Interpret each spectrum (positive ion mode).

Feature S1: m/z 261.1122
strong (>30%): 43.0171 [C2H3O+] 145.1007 [C11H13+ (C4H4O4 lost)] 155.0831 171.0804 [C12H11O+ (C3H6O3 lost)]
medium (5-30%): 107.0857 [C8H11+ (C7H6O4 lost)] 129.0693 [C10H9+ (C5H8O4 lost)] 169.0987 172.0871 [C12H12O+•] 173.0948 [C12H13O+ (C3H4O3 lost)] 187.1106 [C13H15O+ (C2H2O3 lost)]
-> Composition C15H17O4+; not identified further. May be an in-source fragment. Elutes at 156 s.

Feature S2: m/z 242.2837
strong (>30%): 57.0692 [C4H9+ (C12H27N lost)]
medium (5-30%): 43.0533 [C3H7+ (C13H29N lost)] 71.0849 [C5H11+ (C11H25N lost)] 85.1001 [C6H13+ (C10H23N lost)] 107.0824 213.1000 242.2835 [C16H36N+ (precursor)]
weak (<5%): 71.0351 225.0461
-> Composition C16H36N+; not identified further. Class: Organonitrogen compounds. Elutes at 117 s.

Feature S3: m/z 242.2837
strong (>30%): 43.0538 [C3H7+ (C13H29N lost)] 57.0693 [C4H9+ (C12H27N lost)]
medium (5-30%): 55.0170 71.0844 [C5H11+ (C11H25N lost)] 81.0699 85.1003 [C6H13+ (C10H23N lost)]
weak (<5%): 55.0311 55.0564 81.1106 111.0391
-> Composition C16H36N+; not identified further. Class: Organonitrogen compounds. Elutes at 119 s.

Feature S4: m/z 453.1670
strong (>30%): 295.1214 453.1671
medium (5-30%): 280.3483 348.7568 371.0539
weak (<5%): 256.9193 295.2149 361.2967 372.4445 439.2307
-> No annotation. Elutes at 149 s.

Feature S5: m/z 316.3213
strong (>30%): 43.0537 [C3H7+] 57.0696 [C4H9+] 70.0648 [C4H8N+] 88.0749 [C4H10NO+]
medium (5-30%): 41.0376 [C3H5+] 42.0335 [C2H4N+] 44.0489 [C2H6N+] 45.0326 [C2H5O+] 71.0845 [C5H11+] 106.0860 [C4H12NO2+]
-> Likely formula C19H41NO2 ([M+H]+, ion C19H42NO2+). Elutes at 113 s.
Ranked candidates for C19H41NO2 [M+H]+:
2-[2-hydroxyethyl(pentadecyl)amino]ethanol, CCCCCCCCCCCCCCCN(CCO)CCO: 44%
2-[2-hydroxyethyl(13-methyltetradecyl)amino]ethanol, CC(C)CCCCCCCCCCCCN(CCO)CCO: 4%
something else: 52%

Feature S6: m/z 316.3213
strong (>30%): 41.0374 [C3H5+] 43.0539 [C3H7+] 44.0489 [C2H6N+] 57.0691 [C4H9+] 70.0645 [C4H8N+] 71.0854 [C5H11+] 88.0753 [C4H10NO+]
medium (5-30%): 45.0325 [C2H5O+] 85.1012 [C6H13+] 106.0862 [C4H12NO2+]
-> Likely formula C19H41NO2 ([M+H]+, ion C19H42NO2+). Class: Organonitrogen compounds. Elutes at 120 s.
Ranked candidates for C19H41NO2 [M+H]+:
2-[2-hydroxyethyl(pentadecyl)amino]ethanol, CCCCCCCCCCCCCCCN(CCO)CCO: 44%
2-[2-hydroxyethyl(13-methyltetradecyl)amino]ethanol, CC(C)CCCCCCCCCCCCN(CCO)CCO: 4%
something else: 52%

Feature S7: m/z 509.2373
strong (>30%): 55.0534 83.0486 [C5H7O+] 145.1003 [C11H13+] 173.0958 [C12H13O+] 215.1063 [C14H15O2+] 243.1004 [C15H15O3+] 261.1117 [C15H17O4+] 279.1233 [C15H19O5+]
medium (5-30%): 171.0786 191.1057 [C12H15O2+]
-> C26H36O10, [M+H]+: Nortrilobolide or an isomer (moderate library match). CC=C(C)C(=O)OC1CC2C(=C1C)C1OC(=O)C(C)(O)C1(O)C(OC(=O)CCC)CC2(C)OC(C)=O. Elutes at 157 s.

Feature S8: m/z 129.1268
strong (>30%): 41.0374 [C3H5+ (C5H12O lost)] 44.9622 53.0375 [C4H5+ (C4H12O lost)] 55.0533 [C4H7+ (C4H10O lost)] 59.9294
medium (5-30%): 55.9558 55.9631
weak (<5%): 41.0695
-> Likely formula C8H16O ([M+H]+, ion C8H17O+). Elutes at 142 s.
Ranked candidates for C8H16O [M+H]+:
5-Methyl-3-heptanone, CCC(=O)CC(C)CC: 18%
1-Octen-3-ol, C=CC(O)CCCCC: 4%
something else: 78%

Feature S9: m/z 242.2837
strong (>30%): 43.0534 [C3H7+ (C13H29N lost)] 57.0689 [C4H9+ (C12H27N lost)]
medium (5-30%): 41.0375 [C3H5+] 55.0169 56.0493
weak (<5%): 55.0438 56.0639 71.0841 158.0993
-> Composition C16H36N+; not identified further. Class: Organonitrogen compounds. Elutes at 117 s.

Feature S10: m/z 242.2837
strong (>30%): 43.0534 [C3H7+ (C13H29N lost)] 57.0694 [C4H9+ (C12H27N lost)] 71.0844 [C5H11+ (C11H25N lost)]
medium (5-30%): 57.9354 81.0690 114.9549
weak (<5%): 81.1043
-> Composition C16H36N+; not identified further. Class: Organonitrogen compounds. Elutes at 170 s.

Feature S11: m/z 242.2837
strong (>30%): 41.0379 [C3H5+] 43.0540 [C3H7+ (C13H29N lost)] 57.0692 [C4H9+ (C12H27N lost)]
medium (5-30%): 70.9813 211.0408
weak (<5%): 56.9642 65.0365
-> Composition C16H36N+; not identified further. Class: Organonitrogen compounds. Elutes at 115 s.

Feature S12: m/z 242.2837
strong (>30%): 43.0535 [C3H7+ (C13H29N lost)] 57.0684 58.0638 [C3H8N+ (C13H28 lost)] 71.0850 [C5H11+ (C11H25N lost)] 74.9294
medium (5-30%): 85.1010 [C6H13+ (C10H23N lost)] 138.1634 160.9494 242.2841 [C16H36N+ (precursor)]
weak (<5%): 229.7824
-> Composition C16H36N+; not identified further. Class: Organonitrogen compounds. Elutes at 172 s.

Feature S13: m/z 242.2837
strong (>30%): 242.2838 [C16H36N+ (precursor)]
medium (5-30%): 57.0698 [C4H9+ (C12H27N lost)] 71.0847 [C5H11+ (C11H25N lost)] 85.1011 [C6H13+ (C10H23N lost)]
weak (<5%): 43.0532 [C3H7+ (C13H29N lost)] 116.9735 141.1265 150.9841 181.0154 210.1134
-> Composition C16H36N+; not identified further. Class: Organonitrogen compounds. Elutes at 117 s.

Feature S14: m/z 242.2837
strong (>30%): 43.0532 [C3H7+ (C13H29N lost)] 57.0695 [C4H9+ (C12H27N lost)] 71.0857 [C5H11+ (C11H25N lost)]
medium (5-30%): 83.0837 85.0641 178.9928
weak (<5%): 43.0165 85.0827 123.1162 158.1991
-> Composition C16H36N+; not identified further. Elutes at 164 s.

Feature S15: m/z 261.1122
strong (>30%): 43.0174 [C2H3O+] 55.0166 [C3H3O+] 105.0698 [C8H9+ (C7H8O4 lost)] 127.0526 128.0617 [C10H8+•] 129.0685 [C10H9+ (C5H8O4 lost)] 141.0713 171.0793 [C12H11O+ (C3H6O3 lost)]
medium (5-30%): 115.0542 [C9H7+ (C6H10O4 lost)] 143.0846 [C11H11+ (C4H6O4 lost)]
-> Composition C15H17O4+; not identified further. May be an in-source fragment. Elutes at 156 s.

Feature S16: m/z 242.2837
strong (>30%): 41.0375 [C3H5+] 43.0537 [C3H7+ (C13H29N lost)] 57.0694 [C4H9+ (C12H27N lost)]
medium (5-30%): 71.0865 [C5H11+ (C11H25N lost)] 91.0518 135.0653 161.0278
weak (<5%): 55.0534 [C4H7+ (C12H29N lost)] 114.9807 116.9988
-> Composition C16H36N+; not identified further. Class: Organonitrogen compounds. Elutes at 119 s.

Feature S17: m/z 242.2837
strong (>30%): 43.0536 [C3H7+ (C13H29N lost)] 57.0692 [C4H9+ (C12H27N lost)]
medium (5-30%): 58.0884 71.0865 [C5H11+ (C11H25N lost)] 150.9441 160.9902
weak (<5%): 139.9607 150.9701 150.9898
-> Composition C16H36N+; not identified further. Class: Organonitrogen compounds. Elutes at 178 s.

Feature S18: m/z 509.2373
strong (>30%): 83.0487 [C5H7O+] 145.1011 [C11H13+] 173.0956 [C12H13O+] 261.1109 [C15H17O4+]
medium (5-30%): 55.0532 171.0798 [C12H11O+] 191.1056 [C12H15O2+] 215.1068 [C14H15O2+] 243.1010 [C15H15O3+] 279.1201 [C15H19O5+]
-> Tentative: Nortrilobolide (C26H36O10, [M+H]+), CC(=O)OC1(C)CC(OC(=O)CCC)C2(O)C(OC(=O)C2(C)O)C2=C(C)C(OC(=O)C(C)=CC)CC21, or a close isomer. Belongs to Carboxylic acids and derivatives. Elutes at 155 s.

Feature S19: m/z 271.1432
strong (>30%): 211.1226 [C14H15N2+ (C2H4O2 lost)] 213.1008 [C13H13N2O+ (C3H6O lost)] 241.0966 [C14H13N2O2+ (C2H6 lost)]
medium (5-30%): 183.0550 [C11H7N2O+ (C5H12O lost)] 227.0805 [C13H11N2O2+ (C3H8 lost)] 227.1146 228.1244 239.1179 [C15H15N2O+ (CH4O lost)] 242.1029 256.1215 [C15H16N2O2+•]
-> Likely formula C16H18N2O2 ([M+H]+, ion C16H19N2O2+). Elutes at 118 s.

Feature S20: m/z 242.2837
strong (>30%): 41.0374 [C3H5+] 43.0528 57.0692 [C4H9+ (C12H27N lost)] 71.0853 [C5H11+ (C11H25N lost)] 73.9278 104.0615 153.0643
medium (5-30%): 82.9797
weak (<5%): 41.0669 73.9630
-> Composition C16H36N+; not identified further. Class: Organonitrogen compounds. Elutes at 172 s.

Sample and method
Sample origin: Thapsia garganica
Preparation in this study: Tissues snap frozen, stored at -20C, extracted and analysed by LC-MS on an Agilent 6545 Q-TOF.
Project: Thapsia Chemical Defense
